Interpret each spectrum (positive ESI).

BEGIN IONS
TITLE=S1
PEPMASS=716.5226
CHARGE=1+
577.509 5
576.509 35
575.507 100 C37H67O4+
508.769 3
364.341 3
363.331 7
342.364 5
341.350 14
339.293 7
280.263 6 C18H34NO+
237.225 5
219.214 3
149.134 4 C11H17+
135.115 3
111.110 3
109.100 4
97.100 4
95.087 4
END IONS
Level 3: PE 34:2 | C39H74NO8P | [M+H]+. RT 6.1 min.

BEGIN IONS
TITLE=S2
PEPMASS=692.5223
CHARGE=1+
553.511 14
552.589 6
552.507 38
551.504 100 C35H67O4+
550.491 6 C31H69NO4P+
549.482 8
548.480 27 C31H67NO4P+
547.475 6 C35H63O4+
395.326 11 C21H48O4P+
378.314 8
377.316 9 C21H46O3P+
313.271 11 C19H37O3+
282.285 17
281.269 6
239.235 30 C16H31O+
221.226 6 C16H29+
116.075 7
115.086 36
END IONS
phosphatidylethanolamine; PE 32:0; C37H74NO8P; [M+H]+. RT 9.1 min.

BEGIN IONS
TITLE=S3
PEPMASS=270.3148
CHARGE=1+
270.315 100 precursor
231.130 3
228.981 2
226.253 12 C15H32N+ (loss of C3H8)
224.239 4
199.148 1
199.099 1
197.993 2
192.957 7
174.038 2
171.118 2
159.190 5
158.189 29 C10H24N+
156.180 7
155.090 3
133.097 3
109.098 4
95.085 2
END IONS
Ion formula C18H40N+; adduct and structure open. Likely class: Organonitrogen compounds. (p = 0.92). RT 5.8 min.

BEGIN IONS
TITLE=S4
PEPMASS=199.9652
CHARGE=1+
199.961 15
167.995 14
167.014 7
166.985 100
165.978 48 C7H4NS2+ (loss of H2S)
157.076 12
123.016 9
107.999 7
102.034 14 C7H4N+ (loss of H2S3)
END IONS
Likely formula C7H5NS3 ([M+H]+, ion C7H6NS3+). (p = 0.96). RT 8.1 min.
Candidates for C7H5NS3 [M+H]+, with the chance of each: 2-(disulfanyl)-1,3-benzothiazole, SSc1nc2ccccc2s1, p=0.21; none of these, p=0.79

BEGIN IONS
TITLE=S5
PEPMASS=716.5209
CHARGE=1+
577.499 7
576.502 36
575.502 100 C37H67O4+
368.377 3
367.368 14
363.334 5
353.354 7
339.287 5 C21H39O3+
336.325 4 C22H42NO+
311.255 4
280.263 6 C18H34NO+
266.255 4
265.251 11 C18H33O+
237.219 11
163.146 3
153.129 4
149.132 4
123.115 6
END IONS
Lipid: PE 34:2 (C39H74NO8P, [M+H]+). RT 6.2 min.

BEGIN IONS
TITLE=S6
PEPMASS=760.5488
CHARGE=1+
621.548 16 C39H73O5+
620.538 43 C35H75NO5P+
619.532 100 C39H71O5+
463.201 7
462.194 11
457.183 5
418.206 5
355.283 18 C21H39O4+
340.297 6
339.293 12
308.293 10 C20H38NO+
266.259 10
265.251 17 C18H33O+
247.239 6
184.077 33 C12H10NO+
155.009 8
135.114 7
109.102 7 C8H13+
END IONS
Ion formula C41H79NO9P+; adduct and structure open. Likely class: Glycerophospholipids. (p = 0.97). RT 6.8 min.

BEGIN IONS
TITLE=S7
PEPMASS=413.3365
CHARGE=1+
411.360 10
396.312 13 C23H42NO4+ (loss of NH3)
378.315 16
378.300 12 C23H40NO3+ (loss of H2O + NH3)
377.319 44 C23H41N2O2+ (loss of 2 H2O)
359.307 12 C23H39N2O+ (loss of 3 H2O)
221.131 11 C17H17+
182.096 12 C13H12N+
159.101 13 C8H15O3+
159.072 13
158.081 19 C7H12NO3+
155.062 14
144.064 11 C6H10NO3+
133.095 25
119.085 47 C9H11+
117.072 12
116.070 72 C5H10NO2+
115.086 100 C5H11N2O+
END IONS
Likely formula C23H44N2O4 ([M+H]+, ion C23H45N2O4+). Likely class: Carboxylic acids and derivatives. (p = 0.98). RT 5.5 min.

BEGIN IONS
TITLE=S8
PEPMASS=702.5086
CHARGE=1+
699.565 7
699.471 8
565.483 10 C35H65O5+
564.515 12
563.500 78 C36H67O4+
562.495 36 C32H69NO4P+
561.488 100 C36H65O4+
419.289 10 C22H44O5P+
391.283 7 C24H39O4+
373.287 8
313.272 7 C19H37O3+
247.236 8
223.204 14 C15H27O+
137.080 7 C5H13O4+
135.116 10 C10H15+
121.100 11 C9H13+
111.118 7 C8H15+
109.100 12 C8H13+
END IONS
[M+H]+ of PE 33:2, C38H72NO8P (rule-based lipid annotation). RT 9.6 min.

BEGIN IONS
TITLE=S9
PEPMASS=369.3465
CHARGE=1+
353.310 5
352.316 17
351.338 16 C22H43N2O+ (loss of H2O)
334.299 5
323.313 22
322.311 100 C21H40NO+ (loss of CH5NO)
254.922 4
248.912 4
175.010 5
149.138 4
140.109 4
135.155 5
135.119 8
121.095 4
120.981 6
112.082 5
100.972 6
98.105 4
END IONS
Ion formula C22H45N2O2+; adduct and structure open. (p = 0.98). RT 6.0 min.

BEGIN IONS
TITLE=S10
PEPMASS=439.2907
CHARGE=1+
402.256 3
342.237 3
338.108 2
327.210 17
326.207 58 C16H28N3O4+
289.097 2
248.135 2
230.155 14
229.154 100 C11H21N2O3+
223.071 3
212.147 4
211.145 10 C11H19N2O2+
183.149 33 C10H19N2O+
167.148 3
126.054 7 C6H8NO2+
120.084 2
119.053 3
98.060 4
END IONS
Likely formula C22H38N4O5 ([M+H]+, ion C22H39N4O5+). Likely class: Polypeptides. (p = 0.96). RT 3.2 min.
Candidates for C22H38N4O5 [M+H]+, with the chance of each: CC(C)CC(N)C(=O)N1CCCC1C(=O)N1CCCC1C(=O)NC(CC(C)C)C(=O)O, p=0.09; CCC(C)C(N)C(=O)N1CCCC1C(=O)N1CCCC1C(=O)NC(CC(C)C)C(=O)O (in silico), p=0.07; CCC(C)C(NC(=O)C1CCCN1C(=O)C1CCCN1C(=O)C(N)CC(C)C)C(=O)O (in silico), p=0.04; CCC(C)C(N)C(=O)N1CCCC1C(=O)N1CCCC1C(=O)NC(C(=O)O)C(C)CC (in silico), p=0.04; none of these, p=0.76

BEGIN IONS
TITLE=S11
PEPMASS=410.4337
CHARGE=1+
408.418 3
327.347 2
326.343 8 C21H44NO+ (loss of C6H12)
308.199 2
286.302 2
285.294 25
284.293 100 C18H38NO+
206.099 16
END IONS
Likely formula C27H55NO ([M+H]+, ion C27H56NO+). Likely class: Fatty Acyls. (p = 0.97). RT 9.6 min.
Candidates for C27H55NO [M+H]+, with the chance of each: N-nonyloctadecanamide, CCCCCCCCCCCCCCCCCC(=O)NCCCCCCCCC, p=0.13; N-(7-methyloctyl)octadecanamide, CCCCCCCCCCCCCCCCCC(=O)NCCCCCCC(C)C, p=0.04; none of these, p=0.83

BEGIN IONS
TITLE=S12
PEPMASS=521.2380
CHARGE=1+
430.087 3
405.116 2
268.924 3
263.135 4
262.128 23
261.124 100 C14H17N2O3+
233.132 2
155.082 10 C7H11N2O2+
154.075 3
137.083 3
136.099 4
136.078 11
107.061 4
107.045 5 C2H7N2O3+
END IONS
Ion formula C28H33N4O6+; adduct and structure open. Likely class: Carboxylic acids and derivatives. (p = 1.00). RT 1.5 min.

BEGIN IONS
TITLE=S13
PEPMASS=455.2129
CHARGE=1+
437.198 4
341.224 5
338.142 4
255.099 3
241.081 5 C10H13N2O5+
217.147 5
216.146 6
216.105 4
215.137 100 C10H19N2O3+
213.092 8 C14H13O2+
209.126 4
195.070 11
181.094 5 C4H13N4O4+
170.136 4
169.133 12 C9H17N2O+
168.088 9 C5H14NO5+
167.081 18 C8H11N2O2+
129.065 4
END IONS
Likely formula C20H30N4O8 ([M+H]+, ion C20H31N4O8+). Likely class: Polypeptides. (p = 0.93). RT 2.2 min.
Candidates for C20H30N4O8 [M+H]+, with the chance of each: CC(C)C(NC(=O)C1CCCN1C(=O)C(CCC(=O)O)NC(=O)C1CCC(=O)N1)C(=O)O (in silico), p=0.22; none of these, p=0.78

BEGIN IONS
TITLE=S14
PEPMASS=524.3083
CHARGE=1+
484.098 3
403.220 4
322.087 4
315.168 15
314.210 5 C20H28NO2+
314.167 91 C9H24N5O7+
296.162 4
227.100 3
218.155 4
218.119 8
217.117 100
211.141 11 C6H19N4O4+
195.116 4
184.154 8 C8H18N5+
183.145 14
126.053 12
102.092 4
98.060 8 C5H8NO+
END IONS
Likely formula C25H41N5O7 ([M+H]+, ion C25H42N5O7+). Likely class: Polypeptides. (p = 0.95). RT 2.5 min.
Candidates for C25H41N5O7 [M+H]+, with the chance of each: CCC(C)C(NC(=O)C1CCCN1)C(=O)N1CCCC1C(=O)N1CCCC1C(=O)NC(C(=O)O)C(C)O (in silico), p=0.16; CC(C)CC(NC(=O)C1CCCN1)C(=O)N1CCCC1C(=O)N1CCCC1C(=O)NC(C(=O)O)C(C)O (in silico), p=0.08; none of these, p=0.76

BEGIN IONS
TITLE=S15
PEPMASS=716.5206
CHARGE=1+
714.333 7
713.374 7
654.270 8
653.288 12
577.530 7
576.507 44
575.503 100 C37H67O4+
339.292 7
313.332 7
280.352 7
272.257 19 C16H34NO2+
266.257 8
226.270 10
219.216 10
126.031 7 C2H9NO3P+
125.130 7
111.119 7
97.102 7 C7H13+
END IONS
phosphatidylethanolamine; PE 34:2; C39H74NO8P; [M+H]+. RT 5.5 min.

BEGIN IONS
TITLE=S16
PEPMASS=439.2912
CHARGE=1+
415.077 2
346.343 2
328.219 2
328.197 2
327.213 7
326.206 49 C16H28N3O4+
280.195 3
236.113 2
230.159 8
229.155 100 C11H21N2O3+
211.142 12 C6H19N4O4+
195.108 4 C5H15N4O4+
184.151 4
184.102 2
183.147 18
167.155 3
126.054 7 C6H8NO2+
98.062 3
END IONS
Likely formula C22H38N4O5 ([M+H]+, ion C22H39N4O5+). Likely class: Polypeptides. (p = 0.95). RT 3.2 min.
Candidates for C22H38N4O5 [M+H]+, with the chance of each: CC(C)CC(N)C(=O)N1CCCC1C(=O)N1CCCC1C(=O)NC(CC(C)C)C(=O)O, p=0.09; CCC(C)C(N)C(=O)N1CCCC1C(=O)N1CCCC1C(=O)NC(CC(C)C)C(=O)O (in silico), p=0.07; CCC(C)C(NC(=O)C1CCCN1C(=O)C1CCCN1C(=O)C(N)CC(C)C)C(=O)O (in silico), p=0.04; CCC(C)C(N)C(=O)N1CCCC1C(=O)N1CCCC1C(=O)NC(C(=O)O)C(C)CC (in silico), p=0.04; none of these, p=0.76

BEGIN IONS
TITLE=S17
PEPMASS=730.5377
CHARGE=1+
728.496 11
728.010 10
727.498 15
593.513 19 C37H69O5+
592.519 22
591.497 100 C37H67O5+
590.521 20
589.521 59 C38H69O4+
381.298 21 C23H41O4+
355.284 20 C21H39O4+
308.289 11
265.252 29 C18H33O+
237.219 11
135.114 17
121.100 15 C9H13+
111.115 11
97.102 13 C7H13+
95.087 13 C7H11+
END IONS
PE 35:2, C40H76NO8P, [M+H]+; phosphatidylethanolamine by its class-specific fragments. RT 9.7 min.

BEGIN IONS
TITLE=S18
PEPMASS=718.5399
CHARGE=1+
716.561 57
715.568 100
698.542 11
605.478 12
603.496 13 C38H67O5+
601.485 18 C38H65O5+
579.481 10
578.525 20
577.521 60 C37H69O4+
567.935 11
563.503 12 C36H67O4+
463.220 15
418.320 15
417.311 21 C23H46O4P+
140.065 11
137.069 94
135.117 12 C10H15+
123.115 9
END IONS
Level 3: PE 34:1 | C39H76NO8P | [M+H]+. RT 11.0 min.

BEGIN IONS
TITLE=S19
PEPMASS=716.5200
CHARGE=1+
713.492 5
578.516 4 C36H68NO4+
577.508 15
576.502 33
575.499 100 C37H67O4+
572.465 6 C36H62NO4+
550.486 10
311.254 6
280.260 4
265.246 7
237.222 5 C16H29O+
219.207 3
164.007 8
149.129 4
123.116 5 C9H15+
120.965 8
97.102 4 C7H13+
95.086 4 C7H11+
END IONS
PE 34:2, C39H74NO8P, [M+H]+; phosphatidylethanolamine by its class-specific fragments. RT 12.1 min.

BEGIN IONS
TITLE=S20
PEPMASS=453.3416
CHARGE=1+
353.943 3
311.196 6 C16H27N2O4+
275.885 7
228.179 21
227.176 100 C12H23N2O2+
227.102 7 C10H15N2O4+
209.165 77 C12H21N2O+
116.068 6
101.117 14
100.111 58 C6H14N+
95.051 8
END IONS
Ion formula C24H45N4O4+; adduct and structure open. (p = 0.91). RT 1.3 min.

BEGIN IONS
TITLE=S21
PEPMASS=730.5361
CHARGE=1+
592.509 20
591.499 100 C37H67O5+
590.525 35 C34H73NO4P+
589.522 57 C38H69O4+
562.305 10
561.308 14
381.311 21 C20H46O4P+
377.272 13
355.286 32 C21H39O4+
339.274 8
308.296 11 C20H38NO+
265.257 25
177.162 9 C13H21+
163.113 17
149.131 8
135.116 11 C10H15+
123.115 22 C9H15+
95.087 11
END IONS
Lipid: PE 35:2 (C40H76NO8P, [M+H]+). RT 9.8 min.

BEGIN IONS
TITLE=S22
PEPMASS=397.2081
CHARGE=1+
395.212 9
351.198 16
347.161 6
313.101 7
283.138 9 C12H19N4O4+
267.116 6
266.114 32 C12H16N3O4+
230.160 14
229.154 100 C11H21N2O3+
220.111 6 C16H14N+
184.144 6 C9H18N3O+
183.149 38 C10H19N2O+
183.078 29 C8H11N2O3+
169.064 14
155.081 8 C7H11N2O2+
141.064 15
127.089 22
96.044 8 C5H6NO+
END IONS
Likely formula C18H28N4O6 ([M+H]+, ion C18H29N4O6+). Likely class: Polypeptides. (p = 0.91). RT 2.8 min.
Candidates for C18H28N4O6 [M+H]+, with the chance of each: CCC(C)C(NC(=O)C1CCCN1C(=O)CNC(=O)C1CCC(=O)N1)C(=O)O (in silico), p=0.12; CC(C)CC(NC(=O)C1CCCN1C(=O)CNC(=O)C1CCC(=O)N1)C(=O)O (in silico), p=0.06; none of these, p=0.82

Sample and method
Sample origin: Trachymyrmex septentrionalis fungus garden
Instrument: maXis
Study design: Fungus garden extracts from Trachymyrmex septentrionalis ant colonies were profiled by LC-MS/MS to test an ion identity networking workflow. The design is observational across colonies, with methanol blanks and a standard mix.
Method: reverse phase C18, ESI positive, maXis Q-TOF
Material: fungus garden
Latitude and longitude as deposited: 34.92 N, 79.35 W
Extract: dichloromethane-methanol 2:1
Project: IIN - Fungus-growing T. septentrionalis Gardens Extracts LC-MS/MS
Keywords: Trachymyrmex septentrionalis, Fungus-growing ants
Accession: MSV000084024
